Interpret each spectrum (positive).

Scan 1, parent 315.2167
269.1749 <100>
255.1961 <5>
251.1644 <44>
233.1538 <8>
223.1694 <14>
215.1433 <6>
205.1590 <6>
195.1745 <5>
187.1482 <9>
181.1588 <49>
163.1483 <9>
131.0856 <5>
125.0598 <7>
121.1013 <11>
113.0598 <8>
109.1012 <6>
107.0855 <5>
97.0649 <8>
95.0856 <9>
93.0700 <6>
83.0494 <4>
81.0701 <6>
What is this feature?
Likely formula C17H30O5 ([M+H]+, ion C17H31O5+). Confidence 0.94. Eluted at 582 s.
Peaks: 81.0701: C6H9+ | 83.0494: C5H7O+ | 93.0700: C7H9+ | 95.0856: C7H11+ | 97.0649: C6H9O+ | 107.0855: C8H11+ | 109.1012: C8H13+ | 113.0598: C6H9O2+ | 121.1013: C9H13+ | 125.0598: C7H9O2+ | 131.0856: C10H11+ | 163.1483: C12H19+ | 181.1588: C12H21O+ | 187.1482: C14H19+ | 195.1745: C13H23O+ | 205.1590: C14H21O+ | 215.1433: C15H19O+ | 223.1694: C14H23O2+ | 233.1538: C15H21O2+ | 251.1644: C15H23O3+ | 255.1961: C15H27O3+ | 269.1749: C15H25O4+

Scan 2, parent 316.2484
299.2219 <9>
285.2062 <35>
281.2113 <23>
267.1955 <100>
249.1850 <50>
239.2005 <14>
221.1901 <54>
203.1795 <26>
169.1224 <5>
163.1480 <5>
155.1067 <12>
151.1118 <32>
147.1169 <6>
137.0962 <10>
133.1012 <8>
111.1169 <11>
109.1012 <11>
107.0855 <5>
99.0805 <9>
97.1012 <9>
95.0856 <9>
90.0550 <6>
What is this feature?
The ion is C17H34NO4+. Confidence 1.00. Eluted at 587 s.
Peaks: 95.0856: C7H11+ | 97.1012: C7H13+ | 99.0805: C6H11O+ | 107.0855: C8H11+ | 109.1012: C8H13+ | 111.1169: C8H15+ | 133.1012: C10H13+ | 137.0962: C9H13O+ | 147.1169: C11H15+ | 151.1118: C10H15O+ | 155.1067: C9H15O2+ | 163.1480: C12H19+ | 169.1224: C10H17O2+ | 203.1795: C15H23+ | 221.1901: C15H25O+ | 239.2005: C15H27O2+ | 249.1850: C16H25O2+ | 267.1955: C16H27O3+ | 281.2113: C17H29O3+ | 285.2062: C16H29O4+ | 299.2219: C17H31O4+

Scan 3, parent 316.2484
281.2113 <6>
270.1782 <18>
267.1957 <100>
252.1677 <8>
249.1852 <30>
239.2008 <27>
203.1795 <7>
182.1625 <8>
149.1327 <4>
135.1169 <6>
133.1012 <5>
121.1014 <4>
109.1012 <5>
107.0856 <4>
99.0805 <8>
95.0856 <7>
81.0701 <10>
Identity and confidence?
Likely formula C17H30O4 ([M+NH4]+, ion C17H34NO4+). Confidence 0.98. Eluted at 581 s.
Peaks: 81.0701: C6H9+ | 95.0856: C7H11+ | 99.0805: C6H11O+ | 107.0856: C8H11+ | 109.1012: C8H13+ | 121.1014: C9H13+ | 133.1012: C10H13+ | 135.1169: C10H15+ | 149.1327: C11H17+ | 203.1795: C15H23+ | 239.2008: C15H27O2+ | 249.1852: C16H25O2+ | 267.1957: C16H27O3+ | 281.2113: C17H29O3+

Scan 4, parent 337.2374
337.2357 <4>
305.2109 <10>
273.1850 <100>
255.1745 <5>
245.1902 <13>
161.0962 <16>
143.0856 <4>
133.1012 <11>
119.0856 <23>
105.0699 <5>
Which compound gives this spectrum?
The ion is C20H33O4+. Confidence 1.00. Eluted at 589 s.
Peaks: 105.0699: C8H9+ | 119.0856: C9H11+ | 133.1012: C10H13+ | 143.0856: C11H11+ | 161.0962: C11H13O+ | 245.1902: C17H25O+ | 255.1745: C18H23O+ | 273.1850: C18H25O2+ | 305.2109: C19H29O3+ | 337.2357: precursor

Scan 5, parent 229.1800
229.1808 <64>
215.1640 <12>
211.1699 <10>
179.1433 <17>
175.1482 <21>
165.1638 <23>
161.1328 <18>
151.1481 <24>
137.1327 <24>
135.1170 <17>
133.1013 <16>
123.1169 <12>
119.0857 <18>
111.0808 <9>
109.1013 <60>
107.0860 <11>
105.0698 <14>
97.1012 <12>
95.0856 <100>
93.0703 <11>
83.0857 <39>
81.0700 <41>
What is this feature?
The ion is C13H25O3+. Confidence 1.00. Eluted at 586 s.
Peaks: 81.0700: C6H9+ | 83.0857: C6H11+ | 93.0703: C7H9+ | 95.0856: C7H11+ | 97.1012: C7H13+ | 105.0698: C8H9+ | 107.0860: C8H11+ | 109.1013: C8H13+ | 111.0808: C7H11O+ | 119.0857: C9H11+ | 123.1169: C9H15+ | 133.1013: C10H13+ | 135.1170: C10H15+ | 137.1327: C10H17+ | 151.1481: C11H19+ | 161.1328: C12H17+ | 165.1638: C12H21+ | 175.1482: C13H19+ | 179.1433: C12H19O+ | 211.1699: C13H23O2+ | 215.1640: C12H23O3+ | 229.1808: precursor

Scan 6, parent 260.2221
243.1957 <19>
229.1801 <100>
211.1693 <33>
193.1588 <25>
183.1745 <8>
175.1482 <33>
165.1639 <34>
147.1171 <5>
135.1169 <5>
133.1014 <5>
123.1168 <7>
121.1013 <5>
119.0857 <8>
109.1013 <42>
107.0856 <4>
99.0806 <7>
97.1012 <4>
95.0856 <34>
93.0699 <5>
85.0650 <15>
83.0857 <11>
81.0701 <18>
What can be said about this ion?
The ion is C14H30NO3+. Confidence 1.00. Eluted at 593 s.
Peaks: 81.0701: C6H9+ | 83.0857: C6H11+ | 85.0650: C5H9O+ | 93.0699: C7H9+ | 95.0856: C7H11+ | 97.1012: C7H13+ | 99.0806: C6H11O+ | 107.0856: C8H11+ | 109.1013: C8H13+ | 119.0857: C9H11+ | 121.1013: C9H13+ | 123.1168: C9H15+ | 133.1014: C10H13+ | 135.1169: C10H15+ | 147.1171: C11H15+ | 165.1639: C12H21+ | 175.1482: C13H19+ | 183.1745: C12H23O+ | 193.1588: C13H21O+ | 211.1693: C13H23O2+ | 229.1801: C13H25O3+ | 243.1957: C14H27O3+

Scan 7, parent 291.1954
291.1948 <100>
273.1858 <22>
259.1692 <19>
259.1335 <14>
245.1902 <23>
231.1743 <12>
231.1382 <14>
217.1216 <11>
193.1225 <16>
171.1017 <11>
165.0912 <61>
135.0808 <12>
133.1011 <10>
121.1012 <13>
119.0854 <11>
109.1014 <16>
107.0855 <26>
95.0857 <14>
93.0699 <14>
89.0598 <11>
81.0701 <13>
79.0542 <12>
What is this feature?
The ion is C18H27O3+. Confidence 1.00. Eluted at 584 s.
Peaks: 79.0542: C6H7+ | 81.0701: C6H9+ | 93.0699: C7H9+ | 95.0857: C7H11+ | 107.0855: C8H11+ | 109.1014: C8H13+ | 119.0854: C9H11+ | 121.1012: C9H13+ | 133.1011: C10H13+ | 135.0808: C9H11O+ | 165.0912: C10H13O2+ | 171.1017: C9H15O3+ | 193.1225: C12H17O2+ | 217.1216: C14H17O2+ | 231.1382: C15H19O2+ | 231.1743: C16H23O+ | 245.1902: C17H25O+ | 259.1692: C17H23O2+ | 273.1858: C18H25O2+ | 291.1948: precursor

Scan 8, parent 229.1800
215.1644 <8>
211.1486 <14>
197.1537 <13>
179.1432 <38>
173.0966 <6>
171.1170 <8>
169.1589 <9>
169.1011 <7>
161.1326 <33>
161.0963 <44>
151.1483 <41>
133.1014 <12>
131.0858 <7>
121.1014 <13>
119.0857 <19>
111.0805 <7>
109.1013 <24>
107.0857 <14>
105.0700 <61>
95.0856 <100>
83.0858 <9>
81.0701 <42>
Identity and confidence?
Likely formula C13H24O3 ([M+H]+, ion C13H25O3+). Confidence 0.92. Eluted at 580 s.
Peaks: 81.0701: C6H9+ | 83.0858: C6H11+ | 95.0856: C7H11+ | 105.0700: C8H9+ | 107.0857: C8H11+ | 109.1013: C8H13+ | 111.0805: C7H11O+ | 119.0857: C9H11+ | 121.1014: C9H13+ | 131.0858: C10H11+ | 133.1014: C10H13+ | 151.1483: C11H19+ | 161.1326: C12H17+ | 169.1589: C11H21O+ | 179.1432: C12H19O+ | 197.1537: C12H21O2+ | 215.1644: C12H23O3+

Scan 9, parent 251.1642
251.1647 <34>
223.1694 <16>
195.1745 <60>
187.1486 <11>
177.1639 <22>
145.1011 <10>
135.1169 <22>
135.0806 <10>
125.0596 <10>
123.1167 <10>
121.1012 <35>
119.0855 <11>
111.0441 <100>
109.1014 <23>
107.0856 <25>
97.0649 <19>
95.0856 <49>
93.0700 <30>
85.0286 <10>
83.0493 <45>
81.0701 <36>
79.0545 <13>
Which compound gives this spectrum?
The ion is C15H23O3+. Confidence 1.00. Eluted at 592 s.
Peaks: 79.0545: C6H7+ | 81.0701: C6H9+ | 83.0493: C5H7O+ | 85.0286: C4H5O2+ | 93.0700: C7H9+ | 95.0856: C7H11+ | 97.0649: C6H9O+ | 107.0856: C8H11+ | 109.1014: C8H13+ | 111.0441: C6H7O2+ | 119.0855: C9H11+ | 121.1012: C9H13+ | 123.1167: C9H15+ | 125.0596: C7H9O2+ | 135.0806: C9H11O+ | 135.1169: C10H15+ | 145.1011: C11H13+ | 177.1639: C13H21+ | 187.1486: C14H19+ | 195.1745: C13H23O+ | 223.1694: C14H23O2+ | 251.1647: precursor

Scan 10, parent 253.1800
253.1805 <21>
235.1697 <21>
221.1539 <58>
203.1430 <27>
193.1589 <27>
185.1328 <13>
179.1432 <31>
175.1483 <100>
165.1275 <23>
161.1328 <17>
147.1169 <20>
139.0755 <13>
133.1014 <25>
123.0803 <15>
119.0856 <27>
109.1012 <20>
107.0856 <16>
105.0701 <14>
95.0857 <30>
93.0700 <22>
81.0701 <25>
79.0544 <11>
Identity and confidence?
The ion is C15H25O3+. Confidence 1.00. Eluted at 581 s.
Peaks: 79.0544: C6H7+ | 81.0701: C6H9+ | 93.0700: C7H9+ | 95.0857: C7H11+ | 105.0701: C8H9+ | 107.0856: C8H11+ | 109.1012: C8H13+ | 119.0856: C9H11+ | 123.0803: C8H11O+ | 133.1014: C10H13+ | 139.0755: C8H11O2+ | 147.1169: C11H15+ | 161.1328: C12H17+ | 165.1275: C11H17O+ | 175.1483: C13H19+ | 179.1432: C12H19O+ | 185.1328: C14H17+ | 193.1589: C13H21O+ | 203.1430: C14H19O+ | 221.1539: C14H21O2+ | 235.1697: C15H23O2+ | 253.1805: precursor

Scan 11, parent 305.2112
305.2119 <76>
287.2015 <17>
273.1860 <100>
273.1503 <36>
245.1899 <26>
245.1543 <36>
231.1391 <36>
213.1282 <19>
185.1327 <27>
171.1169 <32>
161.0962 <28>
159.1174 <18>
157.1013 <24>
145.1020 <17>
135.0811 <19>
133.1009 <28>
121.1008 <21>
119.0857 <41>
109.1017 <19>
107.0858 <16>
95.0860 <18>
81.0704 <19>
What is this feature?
The ion is C19H29O3+. Confidence 1.00. Eluted at 590 s.
Peaks: 81.0704: C6H9+ | 95.0860: C7H11+ | 107.0858: C8H11+ | 109.1017: C8H13+ | 119.0857: C9H11+ | 121.1008: C9H13+ | 133.1009: C10H13+ | 135.0811: C9H11O+ | 145.1020: C11H13+ | 157.1013: C12H13+ | 159.1174: C12H15+ | 161.0962: C11H13O+ | 171.1169: C13H15+ | 185.1327: C14H17+ | 231.1391: C15H19O2+ | 245.1543: C16H21O2+ | 245.1899: C17H25O+ | 273.1860: C18H25O2+ | 287.2015: C19H27O2+ | 305.2119: precursor

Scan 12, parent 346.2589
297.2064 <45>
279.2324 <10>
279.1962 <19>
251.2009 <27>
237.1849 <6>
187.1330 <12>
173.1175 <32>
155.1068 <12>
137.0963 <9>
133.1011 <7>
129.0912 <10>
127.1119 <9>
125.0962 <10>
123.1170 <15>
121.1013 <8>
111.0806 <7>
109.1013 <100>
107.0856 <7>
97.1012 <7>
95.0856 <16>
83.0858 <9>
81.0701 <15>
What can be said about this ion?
The ion is C18H36NO5+. Confidence 0.99. Eluted at 583 s.
Peaks: 81.0701: C6H9+ | 83.0858: C6H11+ | 95.0856: C7H11+ | 97.1012: C7H13+ | 107.0856: C8H11+ | 109.1013: C8H13+ | 111.0806: C7H11O+ | 121.1013: C9H13+ | 123.1170: C9H15+ | 125.0962: C8H13O+ | 127.1119: C8H15O+ | 129.0912: C7H13O2+ | 133.1011: C10H13+ | 137.0963: C9H13O+ | 155.1068: C9H15O2+ | 173.1175: C9H17O3+ | 187.1330: C10H19O3+ | 237.1849: C15H25O2+ | 251.2009: C16H27O2+ | 279.1962: C17H27O3+ | 297.2064: C17H29O4+

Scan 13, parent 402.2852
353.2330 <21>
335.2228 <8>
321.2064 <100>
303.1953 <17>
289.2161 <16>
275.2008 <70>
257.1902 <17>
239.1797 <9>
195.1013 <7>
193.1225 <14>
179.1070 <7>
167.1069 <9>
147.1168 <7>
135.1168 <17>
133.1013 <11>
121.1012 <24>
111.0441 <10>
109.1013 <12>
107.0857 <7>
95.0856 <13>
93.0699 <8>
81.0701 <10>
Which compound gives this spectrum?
Likely formula C21H36O6 ([M+NH4]+, ion C21H40NO6+). Confidence 0.99. Eluted at 582 s.
Peaks: 81.0701: C6H9+ | 93.0699: C7H9+ | 95.0856: C7H11+ | 107.0857: C8H11+ | 109.1013: C8H13+ | 111.0441: C6H7O2+ | 121.1012: C9H13+ | 133.1013: C10H13+ | 135.1168: C10H15+ | 147.1168: C11H15+ | 167.1069: C10H15O2+ | 179.1070: C11H15O2+ | 193.1225: C12H17O2+ | 195.1013: C11H15O3+ | 239.1797: C18H23+ | 257.1902: C18H25O+ | 275.2008: C18H27O2+ | 289.2161: C19H29O2+ | 303.1953: C19H27O3+ | 321.2064: C19H29O4+ | 335.2228: C20H31O4+ | 353.2330: C20H33O5+

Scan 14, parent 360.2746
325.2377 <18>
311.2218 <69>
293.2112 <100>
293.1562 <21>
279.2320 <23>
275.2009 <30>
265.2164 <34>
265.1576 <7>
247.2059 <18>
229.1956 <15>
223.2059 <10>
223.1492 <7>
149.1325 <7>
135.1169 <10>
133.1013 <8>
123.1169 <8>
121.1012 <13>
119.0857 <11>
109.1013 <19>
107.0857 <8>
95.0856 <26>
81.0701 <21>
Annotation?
Likely formula C19H34O5 ([M+NH4]+, ion C19H38NO5+). Confidence 0.97. Eluted at 583 s.
Peaks: 81.0701: C6H9+ | 95.0856: C7H11+ | 107.0857: C8H11+ | 109.1013: C8H13+ | 119.0857: C9H11+ | 121.1012: C9H13+ | 123.1169: C9H15+ | 133.1013: C10H13+ | 135.1169: C10H15+ | 149.1325: C11H17+ | 223.2059: C15H27O+ | 229.1956: C17H25+ | 247.2059: C17H27O+ | 265.2164: C17H29O2+ | 275.2009: C18H27O2+ | 279.2320: C18H31O2+ | 293.2112: C18H29O3+ | 311.2218: C18H31O4+ | 325.2377: C19H33O4+

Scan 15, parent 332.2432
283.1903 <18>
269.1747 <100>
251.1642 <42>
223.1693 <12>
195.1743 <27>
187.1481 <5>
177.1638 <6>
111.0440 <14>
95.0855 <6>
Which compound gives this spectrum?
The ion is C17H34NO5+. Confidence 1.00. Eluted at 592 s.
Peaks: 95.0855: C7H11+ | 111.0440: C6H7O2+ | 177.1638: C13H21+ | 187.1481: C14H19+ | 195.1743: C13H23O+ | 223.1693: C14H23O2+ | 251.1642: C15H23O3+ | 269.1747: C15H25O4+ | 283.1903: C16H27O4+

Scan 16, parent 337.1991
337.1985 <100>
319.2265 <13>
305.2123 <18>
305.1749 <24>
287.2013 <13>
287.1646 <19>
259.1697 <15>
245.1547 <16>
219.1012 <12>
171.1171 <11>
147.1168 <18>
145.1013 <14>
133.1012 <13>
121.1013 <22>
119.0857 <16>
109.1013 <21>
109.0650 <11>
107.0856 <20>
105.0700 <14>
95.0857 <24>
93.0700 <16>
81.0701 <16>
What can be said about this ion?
Likely formula C17H30O5 ([M+Na]+, ion C17H30NaO5+). Another ion of the same compound would help confirm this. Confidence 0.92. Eluted at 583 s.
Peaks: 81.0701: C6H9+ | 93.0700: C7H9+ | 95.0857: C7H11+ | 105.0700: C8H9+ | 107.0856: C8H11+ | 109.0650: C7H9O+ | 109.1013: C8H13+ | 119.0857: C9H11+ | 121.1013: C9H13+ | 133.1012: C10H13+ | 145.1013: C11H13+ | 147.1168: C11H15+ | 171.1171: C13H15+ | 245.1547: C16H21O2+ | 259.1697: C17H23O2+ | 337.1985: precursor

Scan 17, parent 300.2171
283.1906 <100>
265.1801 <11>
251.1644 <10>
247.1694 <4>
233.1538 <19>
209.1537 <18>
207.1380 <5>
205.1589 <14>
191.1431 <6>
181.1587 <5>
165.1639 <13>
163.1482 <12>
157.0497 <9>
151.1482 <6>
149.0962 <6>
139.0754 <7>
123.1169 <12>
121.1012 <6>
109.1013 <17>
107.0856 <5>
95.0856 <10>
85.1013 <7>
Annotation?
Likely formula C16H26O4 ([M+NH4]+, ion C16H30NO4+). Confidence 1.00. Eluted at 579 s.
Peaks: 85.1013: C6H13+ | 95.0856: C7H11+ | 107.0856: C8H11+ | 109.1013: C8H13+ | 121.1012: C9H13+ | 123.1169: C9H15+ | 139.0754: C8H11O2+ | 149.0962: C10H13O+ | 151.1482: C11H19+ | 157.0497: C7H9O4+ | 163.1482: C12H19+ | 165.1639: C12H21+ | 181.1587: C12H21O+ | 191.1431: C13H19O+ | 205.1589: C14H21O+ | 207.1380: C13H19O2+ | 209.1537: C13H21O2+ | 233.1538: C15H21O2+ | 247.1694: C16H23O2+ | 251.1644: C15H23O3+ | 265.1801: C16H25O3+ | 283.1906: C16H27O4+

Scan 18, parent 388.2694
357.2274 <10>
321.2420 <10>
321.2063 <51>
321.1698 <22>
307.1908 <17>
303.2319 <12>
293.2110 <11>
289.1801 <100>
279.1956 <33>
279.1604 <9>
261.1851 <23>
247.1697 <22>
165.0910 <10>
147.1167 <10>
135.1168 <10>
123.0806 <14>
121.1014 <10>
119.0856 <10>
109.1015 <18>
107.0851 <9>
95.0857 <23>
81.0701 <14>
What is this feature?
Likely formula C20H34O6 ([M+NH4]+, ion C20H38NO6+). Confidence 0.95. Eluted at 591 s.
Peaks: 81.0701: C6H9+ | 95.0857: C7H11+ | 107.0851: C8H11+ | 109.1015: C8H13+ | 119.0856: C9H11+ | 121.1014: C9H13+ | 123.0806: C8H11O+ | 135.1168: C10H15+ | 147.1167: C11H15+ | 165.0910: C10H13O2+ | 261.1851: C17H25O2+ | 279.1956: C17H27O3+ | 289.1801: C18H25O3+ | 293.2110: C18H29O3+ | 307.1908: C18H27O4+ | 321.2063: C19H29O4+ | 357.2274: C19H33O6+

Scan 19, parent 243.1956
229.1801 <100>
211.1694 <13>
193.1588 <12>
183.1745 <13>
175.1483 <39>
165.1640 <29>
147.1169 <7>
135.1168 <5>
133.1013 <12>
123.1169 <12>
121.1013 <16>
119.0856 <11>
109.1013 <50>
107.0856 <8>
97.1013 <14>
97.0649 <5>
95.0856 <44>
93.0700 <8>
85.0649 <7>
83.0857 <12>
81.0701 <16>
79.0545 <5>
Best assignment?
The ion is C14H27O3+. Confidence 1.00. Eluted at 591 s.
Peaks: 79.0545: C6H7+ | 81.0701: C6H9+ | 83.0857: C6H11+ | 85.0649: C5H9O+ | 93.0700: C7H9+ | 95.0856: C7H11+ | 97.0649: C6H9O+ | 97.1013: C7H13+ | 107.0856: C8H11+ | 109.1013: C8H13+ | 119.0856: C9H11+ | 121.1013: C9H13+ | 123.1169: C9H15+ | 133.1013: C10H13+ | 147.1169: C11H15+ | 165.1640: C12H21+ | 175.1483: C13H19+ | 183.1745: C12H23O+ | 193.1588: C13H21O+ | 211.1694: C13H23O2+ | 229.1801: C13H25O3+

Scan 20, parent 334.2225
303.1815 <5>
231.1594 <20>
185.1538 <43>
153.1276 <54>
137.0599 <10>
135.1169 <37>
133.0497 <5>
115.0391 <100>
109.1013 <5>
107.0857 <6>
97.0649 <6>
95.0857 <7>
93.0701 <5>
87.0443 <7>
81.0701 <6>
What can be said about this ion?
Likely formula C16H28O6 ([M+NH4]+, ion C16H32NO6+). Likely class: Fatty Acyls. Confidence 0.93. Eluted at 579 s.
Peaks: 81.0701: C6H9+ | 87.0443: C4H7O2+ | 93.0701: C7H9+ | 95.0857: C7H11+ | 97.0649: C6H9O+ | 107.0857: C8H11+ | 109.1013: C8H13+ | 115.0391: C5H7O3+ | 133.0497: C5H9O4+ | 135.1169: C10H15+ | 137.0599: C8H9O2+ | 153.1276: C10H17O+ | 185.1538: C11H21O2+ | 231.1594: C12H23O4+

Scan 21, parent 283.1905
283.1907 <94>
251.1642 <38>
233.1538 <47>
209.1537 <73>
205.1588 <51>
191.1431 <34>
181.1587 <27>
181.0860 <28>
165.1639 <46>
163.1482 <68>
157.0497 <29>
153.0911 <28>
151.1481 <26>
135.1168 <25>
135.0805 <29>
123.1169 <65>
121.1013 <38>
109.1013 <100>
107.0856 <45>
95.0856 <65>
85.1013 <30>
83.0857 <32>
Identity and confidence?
Ion formula probably C16H27O4+. Confidence 0.89. Eluted at 582 s.
Peaks: 83.0857: C6H11+ | 85.1013: C6H13+ | 95.0856: C7H11+ | 107.0856: C8H11+ | 109.1013: C8H13+ | 121.1013: C9H13+ | 123.1169: C9H15+ | 135.0805: C9H11O+ | 135.1168: C10H15+ | 151.1481: C11H19+ | 153.0911: C9H13O2+ | 157.0497: C7H9O4+ | 163.1482: C12H19+ | 165.1639: C12H21+ | 181.0860: C10H13O3+ | 181.1587: C12H21O+ | 191.1431: C13H19O+ | 205.1588: C14H21O+ | 209.1537: C13H21O2+ | 233.1538: C15H21O2+ | 251.1642: C15H23O3+ | 283.1907: precursor

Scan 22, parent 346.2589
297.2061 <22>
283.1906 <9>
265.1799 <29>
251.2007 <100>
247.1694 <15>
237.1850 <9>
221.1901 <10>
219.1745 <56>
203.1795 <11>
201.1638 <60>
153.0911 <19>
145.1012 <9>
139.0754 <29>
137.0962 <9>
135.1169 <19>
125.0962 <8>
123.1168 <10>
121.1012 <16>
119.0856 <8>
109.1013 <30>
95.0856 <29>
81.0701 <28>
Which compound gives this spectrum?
The ion is C18H36NO5+. Confidence 1.00. Eluted at 589 s.
Peaks: 81.0701: C6H9+ | 95.0856: C7H11+ | 109.1013: C8H13+ | 119.0856: C9H11+ | 121.1012: C9H13+ | 123.1168: C9H15+ | 125.0962: C8H13O+ | 135.1169: C10H15+ | 137.0962: C9H13O+ | 139.0754: C8H11O2+ | 145.1012: C11H13+ | 153.0911: C9H13O2+ | 201.1638: C15H21+ | 203.1795: C15H23+ | 219.1745: C15H23O+ | 221.1901: C15H25O+ | 237.1850: C15H25O2+ | 247.1694: C16H23O2+ | 251.2007: C16H27O2+ | 265.1799: C16H25O3+ | 283.1906: C16H27O4+ | 297.2061: C17H29O4+

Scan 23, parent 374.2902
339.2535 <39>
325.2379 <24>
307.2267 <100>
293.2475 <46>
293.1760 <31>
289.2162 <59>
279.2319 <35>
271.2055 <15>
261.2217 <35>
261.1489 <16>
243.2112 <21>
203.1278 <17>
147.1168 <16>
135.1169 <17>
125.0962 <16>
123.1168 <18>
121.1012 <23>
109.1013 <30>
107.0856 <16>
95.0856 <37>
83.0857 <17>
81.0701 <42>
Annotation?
The ion is C20H40NO5+. Confidence 1.00. Eluted at 589 s.
Peaks: 81.0701: C6H9+ | 83.0857: C6H11+ | 95.0856: C7H11+ | 107.0856: C8H11+ | 109.1013: C8H13+ | 121.1012: C9H13+ | 123.1168: C9H15+ | 125.0962: C8H13O+ | 135.1169: C10H15+ | 147.1168: C11H15+ | 203.1278: C10H19O4+ | 243.2112: C18H27+ | 261.2217: C18H29O+ | 271.2055: C19H27O+ | 279.2319: C18H31O2+ | 289.2162: C19H29O2+ | 293.2475: C19H33O2+ | 307.2267: C19H31O3+ | 325.2379: C19H33O4+ | 339.2535: C20H35O4+

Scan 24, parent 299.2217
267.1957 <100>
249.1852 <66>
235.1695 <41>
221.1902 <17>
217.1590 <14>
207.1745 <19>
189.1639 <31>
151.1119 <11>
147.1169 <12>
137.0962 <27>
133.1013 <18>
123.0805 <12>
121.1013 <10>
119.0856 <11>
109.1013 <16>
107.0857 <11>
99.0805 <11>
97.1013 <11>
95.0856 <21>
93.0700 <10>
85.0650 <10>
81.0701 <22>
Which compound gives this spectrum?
Likely formula C17H30O4 ([M+H]+, ion C17H31O4+). Confidence 0.86. Eluted at 585 s.
Peaks: 81.0701: C6H9+ | 85.0650: C5H9O+ | 93.0700: C7H9+ | 95.0856: C7H11+ | 97.1013: C7H13+ | 99.0805: C6H11O+ | 107.0857: C8H11+ | 109.1013: C8H13+ | 119.0856: C9H11+ | 121.1013: C9H13+ | 123.0805: C8H11O+ | 133.1013: C10H13+ | 137.0962: C9H13O+ | 147.1169: C11H15+ | 151.1119: C10H15O+ | 189.1639: C14H21+ | 207.1745: C14H23O+ | 217.1590: C15H21O+ | 221.1902: C15H25O+ | 235.1695: C15H23O2+ | 249.1852: C16H25O2+ | 267.1957: C16H27O3+
Candidates for C17H30O4 [M+H]+, with the chance of each: COC(=O)C=CCCCCCCCCCCCC(=O)OC (in silico), p=0.12 | none of these, p=0.88

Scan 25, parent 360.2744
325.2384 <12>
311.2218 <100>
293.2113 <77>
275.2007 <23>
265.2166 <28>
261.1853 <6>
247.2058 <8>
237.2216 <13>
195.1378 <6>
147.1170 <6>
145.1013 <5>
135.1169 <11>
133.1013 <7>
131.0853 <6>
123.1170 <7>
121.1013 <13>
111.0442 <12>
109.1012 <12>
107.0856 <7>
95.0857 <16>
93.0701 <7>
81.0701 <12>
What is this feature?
The ion is C19H38NO5+. Confidence 1.00. Eluted at 592 s.
Peaks: 81.0701: C6H9+ | 93.0701: C7H9+ | 95.0857: C7H11+ | 107.0856: C8H11+ | 109.1012: C8H13+ | 111.0442: C6H7O2+ | 121.1013: C9H13+ | 123.1170: C9H15+ | 131.0853: C10H11+ | 133.1013: C10H13+ | 135.1169: C10H15+ | 145.1013: C11H13+ | 147.1170: C11H15+ | 195.1378: C12H19O2+ | 237.2216: C16H29O+ | 247.2058: C17H27O+ | 261.1853: C17H25O2+ | 265.2166: C17H29O2+ | 275.2007: C18H27O2+ | 293.2113: C18H29O3+ | 311.2218: C18H31O4+ | 325.2384: C19H33O4+

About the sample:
Source given for the study: environmental samples
This injection: extract: PPL solid-phase extraction; material: algae extract 15% in marine DOM; method: laboratory 1
Dataset: DOM LC-MS/MS Interlab Comparison 2020 COMPILED Dataset
Keywords: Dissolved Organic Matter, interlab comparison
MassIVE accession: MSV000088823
